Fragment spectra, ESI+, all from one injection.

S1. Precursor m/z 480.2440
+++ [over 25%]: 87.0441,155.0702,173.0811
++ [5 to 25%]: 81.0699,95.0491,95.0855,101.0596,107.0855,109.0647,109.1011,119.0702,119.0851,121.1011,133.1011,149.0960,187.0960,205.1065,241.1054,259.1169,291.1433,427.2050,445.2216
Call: Likely formula C21H34O11 ([M+NH4]+, ion C21H38NO11+). Retention 513 s.
Peaks:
m/z 291.1433 C13H23O7+
m/z 259.1169 C12H19O6+
m/z 205.1065 C9H17O5+
m/z 187.0960 C9H15O4+
m/z 173.0811 C8H13O4+
m/z 155.0702 C8H11O3+
m/z 149.0960 C10H13O+
m/z 133.1011 C10H13+
m/z 119.0851 C9H11+
m/z 119.0702 C5H11O3+
m/z 109.1011 C8H13+
m/z 109.0647 C7H9O+
m/z 107.0855 C8H11+
m/z 101.0596 C5H9O2+
m/z 95.0855 C7H11+
m/z 95.0491 C6H7O+
m/z 87.0441 C4H7O2+
m/z 81.0699 C6H9+

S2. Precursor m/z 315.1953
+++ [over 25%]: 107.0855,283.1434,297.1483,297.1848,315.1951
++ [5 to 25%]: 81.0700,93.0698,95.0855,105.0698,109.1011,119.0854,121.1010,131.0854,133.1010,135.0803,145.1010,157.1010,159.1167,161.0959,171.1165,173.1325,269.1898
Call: Composition C20H27O3+; not identified further. Retention 529 s.
Peaks:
m/z 315.1951 C20H27O3+ precursor
m/z 297.1848 C20H25O2+ (H2O lost)
m/z 269.1898 C19H25O+ (CH2O2 lost)
m/z 173.1325 C13H17+
m/z 171.1165 C13H15+
m/z 161.0959 C11H13O+
m/z 159.1167 C12H15+
m/z 157.1010 C12H13+
m/z 145.1010 C11H13+
m/z 133.1010 C10H13+
m/z 131.0854 C10H11+
m/z 119.0854 C9H11+
m/z 109.1011 C8H13+
m/z 107.0855 C8H11+
m/z 105.0698 C8H9+
m/z 95.0855 C7H11+
m/z 93.0698 C7H9+
m/z 81.0700 C6H9+

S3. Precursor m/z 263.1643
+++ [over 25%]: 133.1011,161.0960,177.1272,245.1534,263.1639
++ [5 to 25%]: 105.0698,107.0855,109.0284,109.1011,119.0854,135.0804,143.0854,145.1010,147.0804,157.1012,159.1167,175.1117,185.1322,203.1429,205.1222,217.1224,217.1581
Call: Composition C16H23O3+; not identified further. Retention 516 s.
Peaks:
m/z 263.1639 C16H23O3+ precursor
m/z 245.1534 C16H21O2+ (H2O lost)
m/z 217.1581 C15H21O+ (CH2O2 lost)
m/z 217.1224 C14H17O2+ (C2H6O lost)
m/z 205.1222 C13H17O2+ (C3H6O lost)
m/z 203.1429 C14H19O+ (C2H4O2 lost)
m/z 185.1322 C14H17+ (C2H6O3 lost)
m/z 177.1272 C12H17O+ (C4H6O2 lost)
m/z 175.1117 C12H15O+ (C4H8O2 lost)
m/z 161.0960 C11H13O+
m/z 159.1167 C12H15+
m/z 157.1012 C12H13+
m/z 147.0804 C10H11O+
m/z 145.1010 C11H13+
m/z 143.0854 C11H11+
m/z 133.1011 C10H13+
m/z 119.0854 C9H11+
m/z 109.1011 C8H13+
m/z 109.0284 C6H5O2+
m/z 107.0855 C8H11+
m/z 105.0698 C8H9+

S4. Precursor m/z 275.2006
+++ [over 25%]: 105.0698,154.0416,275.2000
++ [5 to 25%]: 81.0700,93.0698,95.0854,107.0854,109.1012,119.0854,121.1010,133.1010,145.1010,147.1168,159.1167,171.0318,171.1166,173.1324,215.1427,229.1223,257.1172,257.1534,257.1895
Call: Composition C18H27O2+; not identified further. Retention 522 s.
Peaks:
m/z 275.2000 C18H27O2+ precursor
m/z 257.1895 C18H25O+ (H2O lost)
m/z 215.1427 C15H19O+ (C3H8O lost)
m/z 173.1324 C13H17+
m/z 171.1166 C13H15+
m/z 159.1167 C12H15+
m/z 147.1168 C11H15+
m/z 145.1010 C11H13+
m/z 133.1010 C10H13+
m/z 119.0854 C9H11+
m/z 109.1012 C8H13+
m/z 107.0854 C8H11+
m/z 105.0698 C8H9+
m/z 95.0854 C7H11+
m/z 93.0698 C7H9+
m/z 81.0700 C6H9+

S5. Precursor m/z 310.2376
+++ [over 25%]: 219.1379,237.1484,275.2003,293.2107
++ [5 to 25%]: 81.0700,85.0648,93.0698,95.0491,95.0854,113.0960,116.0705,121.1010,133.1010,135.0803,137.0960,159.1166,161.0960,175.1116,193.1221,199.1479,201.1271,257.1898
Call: Composition C18H32NO3+; not identified further. Retention 520 s.
Peaks:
m/z 293.2107 C18H29O3+ (NH3 lost)
m/z 275.2003 C18H27O2+ (H2O + NH3 lost)
m/z 257.1898 C18H25O+ (2 H2O + NH3 lost)
m/z 237.1484 C14H21O3+ (C4H11N lost)
m/z 199.1479 C15H19+
m/z 193.1221 C12H17O2+
m/z 161.0960 C11H13O+
m/z 159.1166 C12H15+
m/z 137.0960 C9H13O+
m/z 133.1010 C10H13+
m/z 113.0960 C7H13O+
m/z 95.0854 C7H11+
m/z 95.0491 C6H7O+
m/z 93.0698 C7H9+
m/z 85.0648 C5H9O+
m/z 81.0700 C6H9+

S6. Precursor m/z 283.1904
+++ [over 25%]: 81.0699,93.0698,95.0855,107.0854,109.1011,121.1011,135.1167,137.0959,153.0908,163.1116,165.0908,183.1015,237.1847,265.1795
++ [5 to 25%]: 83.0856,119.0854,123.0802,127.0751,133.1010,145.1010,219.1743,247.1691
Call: Composition C16H27O4+; not identified further. Retention 526 s.
Peaks:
m/z 265.1795 C16H25O3+ (H2O lost)
m/z 247.1691 C16H23O2+ (2 H2O lost)
m/z 237.1847 C15H25O2+ (CH2O2 lost)
m/z 219.1743 C15H23O+ (CH2O2 + H2O lost)
m/z 183.1015 C10H15O3+
m/z 165.0908 C10H13O2+
m/z 163.1116 C11H15O+
m/z 153.0908 C9H13O2+
m/z 145.1010 C11H13+
m/z 137.0959 C9H13O+
m/z 135.1167 C10H15+
m/z 133.1010 C10H13+
m/z 127.0751 C7H11O2+
m/z 119.0854 C9H11+
m/z 109.1011 C8H13+
m/z 107.0854 C8H11+
m/z 95.0855 C7H11+
m/z 93.0698 C7H9+
m/z 83.0856 C6H11+
m/z 81.0699 C6H9+

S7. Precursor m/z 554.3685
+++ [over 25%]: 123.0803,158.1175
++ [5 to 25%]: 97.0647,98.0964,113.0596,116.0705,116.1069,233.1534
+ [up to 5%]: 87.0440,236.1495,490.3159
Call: Likely formula C30H51NO8 ([M+H]+, ion C30H52NO8+). Likely class: Organooxygen compounds. Retention 534 s.
Chance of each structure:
0.25 CCC1OC(=O)C(C)=CC(C)C(OC2OC(C)CC(N(C)C)C2O)C(C)(OC)CC(C)C(=O)C(C)=CC1(C)O as [M+H]+
0.06 CCC1OC(=O)C(C)C(O)C(C)C(OC2OC(C)CC(N(C)C)C2O)C(C)(OC)CC(C)C(=O)C(C)=CC1(C)O as [M+H-H2O]+
0.06 CCC1OC(=O)C(C)C(O)C(C)C(OC2OC(C)CC(N(C)C)C2O)C(C)(OC)CC(C)=C2OC1(C)C=C2C as [M+H]+
0.03 CCC1OC(=O)C(C)C(=O)C(C)C(OC2OC(C)CC(N(C)C)C2O)C(C)(OC)CC(C)C(=O)C(C)=CC1C as [M+H]+ (in silico)
0.60 not listed
Peaks:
m/z 490.3159 C28H44NO6+ (C2H8O2 lost)
m/z 236.1495 C10H22NO5+
m/z 233.1534 C15H21O2+
m/z 158.1175 C8H16NO2+
m/z 116.1069 C6H14NO+
m/z 116.0705 C5H10NO2+
m/z 113.0596 C6H9O2+
m/z 98.0964 C6H12N+
m/z 97.0647 C6H9O+
m/z 87.0440 C4H7O2+

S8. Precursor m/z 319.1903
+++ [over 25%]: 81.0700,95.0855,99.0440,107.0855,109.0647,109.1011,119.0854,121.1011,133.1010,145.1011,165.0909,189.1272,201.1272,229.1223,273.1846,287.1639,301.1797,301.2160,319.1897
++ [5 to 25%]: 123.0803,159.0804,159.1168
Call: Composition C19H27O4+; not identified further. Retention 527 s.
Peaks:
m/z 319.1897 C19H27O4+ precursor
m/z 301.1797 C19H25O3+ (H2O lost)
m/z 287.1639 C18H23O3+ (CH4O lost)
m/z 273.1846 C18H25O2+ (CH2O2 lost)
m/z 229.1223 C15H17O2+ (C4H10O2 lost)
m/z 201.1272 C14H17O+
m/z 189.1272 C13H17O+
m/z 165.0909 C10H13O2+
m/z 159.1168 C12H15+
m/z 159.0804 C11H11O+
m/z 145.1011 C11H13+
m/z 133.1010 C10H13+
m/z 119.0854 C9H11+
m/z 109.1011 C8H13+
m/z 109.0647 C7H9O+
m/z 107.0855 C8H11+
m/z 99.0440 C5H7O2+
m/z 95.0855 C7H11+
m/z 81.0700 C6H9+

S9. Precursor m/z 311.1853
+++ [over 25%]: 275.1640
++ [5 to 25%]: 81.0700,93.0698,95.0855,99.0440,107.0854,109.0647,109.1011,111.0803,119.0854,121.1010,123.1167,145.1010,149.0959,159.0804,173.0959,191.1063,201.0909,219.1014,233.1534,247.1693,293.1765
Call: Composition C17H27O5+; not identified further. Retention 531 s.
Peaks:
m/z 275.1640 C17H23O3+ (2 H2O lost)
m/z 247.1693 C16H23O2+ (CH2O2 + H2O lost)
m/z 233.1534 C15H21O2+ (C2H6O3 lost)
m/z 191.1063 C12H15O2+
m/z 159.0804 C11H11O+
m/z 149.0959 C10H13O+
m/z 145.1010 C11H13+
m/z 123.1167 C9H15+
m/z 119.0854 C9H11+
m/z 111.0803 C7H11O+
m/z 109.1011 C8H13+
m/z 109.0647 C7H9O+
m/z 107.0854 C8H11+
m/z 99.0440 C5H7O2+
m/z 95.0855 C7H11+
m/z 93.0698 C7H9+
m/z 81.0700 C6H9+

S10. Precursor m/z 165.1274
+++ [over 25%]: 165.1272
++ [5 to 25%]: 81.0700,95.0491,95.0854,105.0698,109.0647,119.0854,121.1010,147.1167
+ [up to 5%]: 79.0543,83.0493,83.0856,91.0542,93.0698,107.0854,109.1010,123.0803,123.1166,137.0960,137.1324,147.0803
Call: Composition C11H17O+; not identified further. Retention 530 s.
Peaks:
m/z 165.1272 C11H17O+ precursor
m/z 147.1167 C11H15+ (H2O lost)
m/z 137.1324 C10H17+ (CO lost)
m/z 137.0960 C9H13O+ (C2H4 lost)
m/z 123.1166 C9H15+ (C2H2O lost)
m/z 119.0854 C9H11+ (C2H6O lost)
m/z 109.1010 C8H13+ (C3H4O lost)
m/z 109.0647 C7H9O+ (C4H8 lost)
m/z 107.0854 C8H11+ (C3H6O lost)
m/z 105.0698 C8H9+ (C3H8O lost)
m/z 95.0854 C7H11+ (C4H6O lost)
m/z 95.0491 C6H7O+ (C5H10 lost)
m/z 93.0698 C7H9+ (C4H8O lost)
m/z 91.0542 C7H7+ (C4H10O lost)
m/z 83.0856 C6H11+ (C5H6O lost)
m/z 83.0493 C5H7O+ (C6H10 lost)
m/z 81.0700 C6H9+ (C5H8O lost)
m/z 79.0543 C6H7+ (C5H10O lost)

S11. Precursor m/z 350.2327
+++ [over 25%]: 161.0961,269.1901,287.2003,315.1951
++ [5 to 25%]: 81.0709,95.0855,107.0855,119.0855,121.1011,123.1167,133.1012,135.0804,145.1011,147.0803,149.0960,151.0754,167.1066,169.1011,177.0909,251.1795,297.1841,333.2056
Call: Likely formula C20H28O4 ([M+NH4]+, ion C20H32NO4+). Retention 515 s.
Peaks:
m/z 333.2056 C20H29O4+ (NH3 lost)
m/z 315.1951 C20H27O3+ (H2O + NH3 lost)
m/z 297.1841 C20H25O2+ (2 H2O + NH3 lost)
m/z 287.2003 C19H27O2+ (CH5NO2 lost)
m/z 269.1901 C19H25O+ (CH7NO3 lost)
m/z 251.1795 C19H23+ (CH9NO4 lost)
m/z 177.0909 C11H13O2+
m/z 169.1011 C13H13+
m/z 167.1066 C10H15O2+
m/z 161.0961 C11H13O+
m/z 151.0754 C9H11O2+
m/z 149.0960 C10H13O+
m/z 147.0803 C10H11O+
m/z 145.1011 C11H13+
m/z 133.1012 C10H13+
m/z 123.1167 C9H15+
m/z 119.0855 C9H11+
m/z 107.0855 C8H11+
m/z 95.0855 C7H11+

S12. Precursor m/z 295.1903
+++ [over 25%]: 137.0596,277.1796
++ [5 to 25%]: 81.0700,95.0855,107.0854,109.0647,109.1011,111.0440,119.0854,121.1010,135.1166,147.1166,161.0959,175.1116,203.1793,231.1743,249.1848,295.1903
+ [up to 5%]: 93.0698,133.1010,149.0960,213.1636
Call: Likely formula C17H26O4 ([M+H]+, ion C17H27O4+). Retention 536 s.
Peaks:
m/z 295.1903 C17H27O4+ precursor
m/z 277.1796 C17H25O3+ (H2O lost)
m/z 249.1848 C16H25O2+ (CH2O2 lost)
m/z 231.1743 C16H23O+ (CH2O2 + H2O lost)
m/z 213.1636 C16H21+ (CH6O4 lost)
m/z 203.1793 C15H23+ (C2H4O4 lost)
m/z 175.1116 C12H15O+
m/z 161.0959 C11H13O+
m/z 149.0960 C10H13O+
m/z 147.1166 C11H15+
m/z 137.0596 C8H9O2+
m/z 135.1166 C10H15+
m/z 133.1010 C10H13+
m/z 119.0854 C9H11+
m/z 111.0440 C6H7O2+
m/z 109.1011 C8H13+
m/z 109.0647 C7H9O+
m/z 107.0854 C8H11+
m/z 95.0855 C7H11+
m/z 93.0698 C7H9+
m/z 81.0700 C6H9+

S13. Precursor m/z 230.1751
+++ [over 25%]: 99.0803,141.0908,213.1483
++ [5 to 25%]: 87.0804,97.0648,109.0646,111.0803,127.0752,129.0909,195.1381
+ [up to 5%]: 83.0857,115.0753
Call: Likely formula C12H20O3 ([M+NH4]+, ion C12H24NO3+). Retention 519 s.
Peaks:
m/z 213.1483 C12H21O3+ (NH3 lost)
m/z 195.1381 C12H19O2+ (H2O + NH3 lost)
m/z 141.0908 C8H13O2+ (C4H11NO lost)
m/z 129.0909 C7H13O2+
m/z 127.0752 C7H11O2+
m/z 115.0753 C6H11O2+
m/z 111.0803 C7H11O+
m/z 109.0646 C7H9O+
m/z 99.0803 C6H11O+
m/z 97.0648 C6H9O+
m/z 87.0804 C5H11O+
m/z 83.0857 C6H11+

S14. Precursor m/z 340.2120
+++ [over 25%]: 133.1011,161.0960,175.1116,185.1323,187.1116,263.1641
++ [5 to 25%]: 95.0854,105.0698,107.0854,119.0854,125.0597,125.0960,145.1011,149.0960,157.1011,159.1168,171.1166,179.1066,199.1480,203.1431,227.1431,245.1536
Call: Composition C18H30NO5+; not identified further. Retention 516 s.
Peaks:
m/z 263.1641 C16H23O3+ (C2H7NO2 lost)
m/z 245.1536 C16H21O2+ (C2H9NO3 lost)
m/z 227.1431 C16H19O+
m/z 203.1431 C14H19O+
m/z 199.1480 C15H19+
m/z 187.1116 C13H15O+
m/z 185.1323 C14H17+
m/z 179.1066 C11H15O2+
m/z 175.1116 C12H15O+
m/z 171.1166 C13H15+
m/z 161.0960 C11H13O+
m/z 159.1168 C12H15+
m/z 157.1011 C12H13+
m/z 149.0960 C10H13O+
m/z 145.1011 C11H13+
m/z 133.1011 C10H13+
m/z 125.0960 C8H13O+
m/z 125.0597 C7H9O2+
m/z 119.0854 C9H11+
m/z 107.0854 C8H11+
m/z 105.0698 C8H9+
m/z 95.0854 C7H11+

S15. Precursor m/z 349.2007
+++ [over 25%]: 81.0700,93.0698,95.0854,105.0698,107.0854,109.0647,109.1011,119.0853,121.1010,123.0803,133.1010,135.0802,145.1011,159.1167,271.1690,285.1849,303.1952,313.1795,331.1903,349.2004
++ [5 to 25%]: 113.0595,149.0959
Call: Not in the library, but it fragments like 3,8,12,16-tetramethyl-7,18-dioxatricyclo[13.3.0.06,8]octadeca-2,11,15-trien-17-one (CC1=CCCC2(C)OC2CCC(C)=CC2OC(=O)C(C)=C2CC1) offset by +31.9898 = +O2. So [M+H]+ of C20H28O5. The scaffold is a hypothesis. Retention 521 s.
Peaks:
m/z 349.2004 C20H29O5+ precursor
m/z 331.1903 C20H27O4+ (H2O lost)
m/z 313.1795 C20H25O3+ (2 H2O lost)
m/z 303.1952 C19H27O3+ (CH2O2 lost)
m/z 285.1849 C19H25O2+ (CH2O2 + H2O lost)
m/z 159.1167 C12H15+
m/z 149.0959 C10H13O+
m/z 145.1011 C11H13+
m/z 133.1010 C10H13+
m/z 119.0853 C9H11+
m/z 113.0595 C6H9O2+
m/z 109.1011 C8H13+
m/z 107.0854 C8H11+
m/z 105.0698 C8H9+
m/z 95.0854 C7H11+
m/z 93.0698 C7H9+
m/z 81.0700 C6H9+

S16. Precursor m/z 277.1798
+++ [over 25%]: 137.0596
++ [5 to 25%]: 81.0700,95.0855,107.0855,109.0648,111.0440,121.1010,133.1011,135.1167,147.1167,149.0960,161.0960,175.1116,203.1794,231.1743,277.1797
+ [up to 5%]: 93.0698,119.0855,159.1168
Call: Composition C17H25O3+; not identified further. Retention 535 s.
Peaks:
m/z 277.1797 C17H25O3+ precursor
m/z 231.1743 C16H23O+ (CH2O2 lost)
m/z 203.1794 C15H23+ (C2H2O3 lost)
m/z 175.1116 C12H15O+
m/z 161.0960 C11H13O+
m/z 159.1168 C12H15+
m/z 149.0960 C10H13O+
m/z 147.1167 C11H15+
m/z 137.0596 C8H9O2+
m/z 135.1167 C10H15+
m/z 133.1011 C10H13+
m/z 119.0855 C9H11+
m/z 111.0440 C6H7O2+
m/z 109.0648 C7H9O+
m/z 107.0855 C8H11+
m/z 95.0855 C7H11+
m/z 93.0698 C7H9+
m/z 81.0700 C6H9+

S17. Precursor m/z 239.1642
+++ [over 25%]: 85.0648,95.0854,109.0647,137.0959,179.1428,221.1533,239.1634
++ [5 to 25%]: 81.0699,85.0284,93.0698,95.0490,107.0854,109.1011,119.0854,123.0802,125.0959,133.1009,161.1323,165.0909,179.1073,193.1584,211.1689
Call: Composition C14H23O3+; not identified further. Retention 523 s.
Peaks:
m/z 239.1634 C14H23O3+ precursor
m/z 221.1533 C14H21O2+ (H2O lost)
m/z 211.1689 C13H23O2+ (CO lost)
m/z 193.1584 C13H21O+ (CH2O2 lost)
m/z 179.1428 C12H19O+ (C2H4O2 lost)
m/z 179.1073 C11H15O2+ (C3H8O lost)
m/z 165.0909 C10H13O2+ (C4H10O lost)
m/z 161.1323 C12H17+ (C2H6O3 lost)
m/z 137.0959 C9H13O+
m/z 133.1009 C10H13+
m/z 125.0959 C8H13O+
m/z 119.0854 C9H11+
m/z 109.1011 C8H13+
m/z 109.0647 C7H9O+
m/z 107.0854 C8H11+
m/z 95.0854 C7H11+
m/z 95.0490 C6H7O+
m/z 93.0698 C7H9+
m/z 85.0648 C5H9O+
m/z 85.0284 C4H5O2+
m/z 81.0699 C6H9+

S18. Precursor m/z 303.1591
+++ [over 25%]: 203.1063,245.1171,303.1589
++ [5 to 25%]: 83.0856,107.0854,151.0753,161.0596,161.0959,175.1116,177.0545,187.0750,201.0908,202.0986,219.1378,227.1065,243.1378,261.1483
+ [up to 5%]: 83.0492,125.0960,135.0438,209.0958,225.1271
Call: Composition C18H23O4+; not identified further. Retention 528 s.
Peaks:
m/z 303.1589 C18H23O4+ precursor
m/z 261.1483 C16H21O3+ (C2H2O lost)
m/z 245.1171 C15H17O3+ (C3H6O lost)
m/z 243.1378 C16H19O2+ (C2H4O2 lost)
m/z 227.1065 C15H15O2+ (C3H8O2 lost)
m/z 225.1271 C16H17O+ (C2H6O3 lost)
m/z 219.1378 C14H19O2+ (C4H4O2 lost)
m/z 209.0958 C15H13O+ (C3H10O3 lost)
m/z 203.1063 C13H15O2+
m/z 202.0986 C13H14O2+•
m/z 201.0908 C13H13O2+
m/z 187.0750 C12H11O2+
m/z 177.0545 C10H9O3+
m/z 175.1116 C12H15O+
m/z 161.0959 C11H13O+
m/z 161.0596 C10H9O2+
m/z 151.0753 C9H11O2+
m/z 135.0438 C8H7O2+
m/z 125.0960 C8H13O+
m/z 107.0854 C8H11+
m/z 83.0856 C6H11+
m/z 83.0492 C5H7O+

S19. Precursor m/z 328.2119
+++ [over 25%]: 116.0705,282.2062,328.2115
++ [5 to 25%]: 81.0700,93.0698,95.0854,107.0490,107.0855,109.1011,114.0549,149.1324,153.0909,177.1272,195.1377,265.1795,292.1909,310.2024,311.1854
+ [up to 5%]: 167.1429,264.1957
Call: Composition C17H30NO5+; not identified further. Likely class: Carboxylic acids and derivatives. Retention 525 s.
Peaks:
m/z 328.2115 C17H30NO5+ precursor
m/z 311.1854 C17H27O5+ (NH3 lost)
m/z 292.1909 C17H26NO3+ (2 H2O lost)
m/z 282.2062 C16H28NO3+ (CH2O2 lost)
m/z 265.1795 C16H25O3+ (CH5NO2 lost)
m/z 264.1957 C16H26NO2+ (CH2O2 + H2O lost)
m/z 195.1377 C12H19O2+
m/z 177.1272 C12H17O+
m/z 167.1429 C11H19O+
m/z 153.0909 C9H13O2+
m/z 149.1324 C11H17+
m/z 116.0705 C5H10NO2+
m/z 114.0549 C5H8NO2+
m/z 109.1011 C8H13+
m/z 107.0855 C8H11+
m/z 107.0490 C7H7O+
m/z 95.0854 C7H11+
m/z 93.0698 C7H9+
m/z 81.0700 C6H9+

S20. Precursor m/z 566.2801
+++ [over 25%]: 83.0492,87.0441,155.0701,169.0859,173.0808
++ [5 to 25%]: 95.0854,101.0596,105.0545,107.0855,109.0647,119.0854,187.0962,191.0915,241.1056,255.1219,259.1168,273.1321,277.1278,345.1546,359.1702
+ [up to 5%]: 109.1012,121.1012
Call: Likely formula C25H40O13 ([M+NH4]+, ion C25H44NO13+). Likely class: Carboxylic acids and derivatives. Retention 520 s.
Peaks:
m/z 359.1702 C17H27O8+
m/z 345.1546 C16H25O8+
m/z 277.1278 C12H21O7+
m/z 273.1321 C13H21O6+
m/z 259.1168 C12H19O6+
m/z 255.1219 C13H19O5+
m/z 191.0915 C8H15O5+
m/z 187.0962 C9H15O4+
m/z 173.0808 C8H13O4+
m/z 169.0859 C9H13O3+
m/z 155.0701 C8H11O3+
m/z 119.0854 C9H11+
m/z 109.1012 C8H13+
m/z 109.0647 C7H9O+
m/z 107.0855 C8H11+
m/z 105.0545 C4H9O3+
m/z 101.0596 C5H9O2+
m/z 95.0854 C7H11+
m/z 87.0441 C4H7O2+
m/z 83.0492 C5H7O+

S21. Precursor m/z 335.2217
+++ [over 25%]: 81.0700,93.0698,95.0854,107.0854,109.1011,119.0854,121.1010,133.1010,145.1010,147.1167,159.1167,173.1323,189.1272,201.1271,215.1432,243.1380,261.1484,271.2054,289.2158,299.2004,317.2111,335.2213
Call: Likely formula C20H30O4 ([M+H]+, ion C20H31O4+). Retention 532 s.
Chance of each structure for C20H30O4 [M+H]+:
0.06 CC1=CC2C(O)C(C)CC2(O)C(=O)C(C)=CCC(C)(C)C(=O)CC1
0.05 9,13-Epidioxy-8(14)-abieten-18-oic acid, CC(C)C12C=C3CCC4C(C)(C(=O)O)CCCC4(C)C3(CC1)OO2
0.03 C=CC1(C)CC(O)C2(CCC3C(C)(C(=O)O)CCCC3(C)C2=O)C1
0.86 not listed
Peaks:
m/z 335.2213 C20H31O4+ precursor
m/z 317.2111 C20H29O3+ (H2O lost)
m/z 299.2004 C20H27O2+ (2 H2O lost)
m/z 289.2158 C19H29O2+ (CH2O2 lost)
m/z 271.2054 C19H27O+ (CH2O2 + H2O lost)
m/z 261.1484 C16H21O3+ (C4H10O lost)
m/z 215.1432 C15H19O+
m/z 201.1271 C14H17O+
m/z 189.1272 C13H17O+
m/z 173.1323 C13H17+
m/z 159.1167 C12H15+
m/z 147.1167 C11H15+
m/z 145.1010 C11H13+
m/z 133.1010 C10H13+
m/z 119.0854 C9H11+
m/z 109.1011 C8H13+
m/z 107.0854 C8H11+
m/z 95.0854 C7H11+
m/z 93.0698 C7H9+
m/z 81.0700 C6H9+

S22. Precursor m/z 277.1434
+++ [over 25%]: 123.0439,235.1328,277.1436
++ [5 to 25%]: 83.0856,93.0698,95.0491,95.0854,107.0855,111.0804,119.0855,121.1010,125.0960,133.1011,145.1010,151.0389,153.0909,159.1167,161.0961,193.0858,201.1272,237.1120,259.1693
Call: Composition C16H21O4+; not identified further. Retention 527 s.
Peaks:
m/z 277.1436 C16H21O4+ precursor
m/z 237.1120 C13H17O4+ (C3H4 lost)
m/z 235.1328 C14H19O3+ (C2H2O lost)
m/z 201.1272 C14H17O+ (C2H4O3 lost)
m/z 193.0858 C11H13O3+ (C5H8O lost)
m/z 161.0961 C11H13O+
m/z 159.1167 C12H15+
m/z 153.0909 C9H13O2+
m/z 151.0389 C8H7O3+
m/z 145.1010 C11H13+
m/z 133.1011 C10H13+
m/z 125.0960 C8H13O+
m/z 123.0439 C7H7O2+
m/z 119.0855 C9H11+
m/z 111.0804 C7H11O+
m/z 107.0855 C8H11+
m/z 95.0854 C7H11+
m/z 95.0491 C6H7O+
m/z 93.0698 C7H9+
m/z 83.0856 C6H11+

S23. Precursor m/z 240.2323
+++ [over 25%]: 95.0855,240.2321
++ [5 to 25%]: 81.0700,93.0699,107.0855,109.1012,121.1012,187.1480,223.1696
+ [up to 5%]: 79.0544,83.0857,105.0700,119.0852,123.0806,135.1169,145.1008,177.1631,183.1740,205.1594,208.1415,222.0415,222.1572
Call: Composition C15H30NO+; not identified further. Retention 515 s.
Peaks:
m/z 240.2321 C15H30NO+ precursor
m/z 183.1740 C12H23O+ (C3H7N lost)
m/z 177.1631 C13H21+ (C2H9NO lost)
m/z 119.0852 C9H11+
m/z 109.1012 C8H13+
m/z 107.0855 C8H11+
m/z 105.0700 C8H9+
m/z 95.0855 C7H11+
m/z 93.0699 C7H9+
m/z 83.0857 C6H11+
m/z 81.0700 C6H9+
m/z 79.0544 C6H7+

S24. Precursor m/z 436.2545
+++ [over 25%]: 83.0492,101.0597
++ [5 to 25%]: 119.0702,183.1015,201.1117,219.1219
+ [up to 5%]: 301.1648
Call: Likely formula C20H34O9 ([M+NH4]+, ion C20H38NO9+). Retention 535 s.
Peaks:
m/z 301.1648 C15H25O6+
m/z 219.1219 C10H19O5+
m/z 201.1117 C10H17O4+
m/z 183.1015 C10H15O3+
m/z 119.0702 C5H11O3+
m/z 101.0597 C5H9O2+
m/z 83.0492 C5H7O+

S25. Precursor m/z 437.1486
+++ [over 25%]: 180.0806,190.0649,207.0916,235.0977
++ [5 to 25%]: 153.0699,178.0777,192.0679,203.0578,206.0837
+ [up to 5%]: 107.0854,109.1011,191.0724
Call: Level 3: C22H21ClN6O2 | [M+H]+ | Losartan carboxylic acid or isomer | C(C)CCc1nc(Cl)c(C(=O)O)n1Cc1ccc(-c2ccccc2-c2nn[nH]n2)cc1. Compound class: Benzenoids / Benzene and substituted derivatives. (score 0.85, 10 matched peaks). Retention 522 s.
Peaks:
m/z 235.0977 C14H11N4+
m/z 207.0916 C14H11N2+
m/z 206.0837 C14H10N2+•
m/z 203.0578 C8H12ClN2O2+
m/z 190.0649 C14H8N+
m/z 180.0806 C13H10N+
m/z 153.0699 C12H9+

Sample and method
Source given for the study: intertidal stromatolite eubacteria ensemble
MS platform: Q Exactive
Run details: method: C18 reverse phase, positive ESI, Q Exactive; setting: stromatolite barrage pool; extract: methanol (100%); site: S6; material: pool water (dissolved organic matter)
Data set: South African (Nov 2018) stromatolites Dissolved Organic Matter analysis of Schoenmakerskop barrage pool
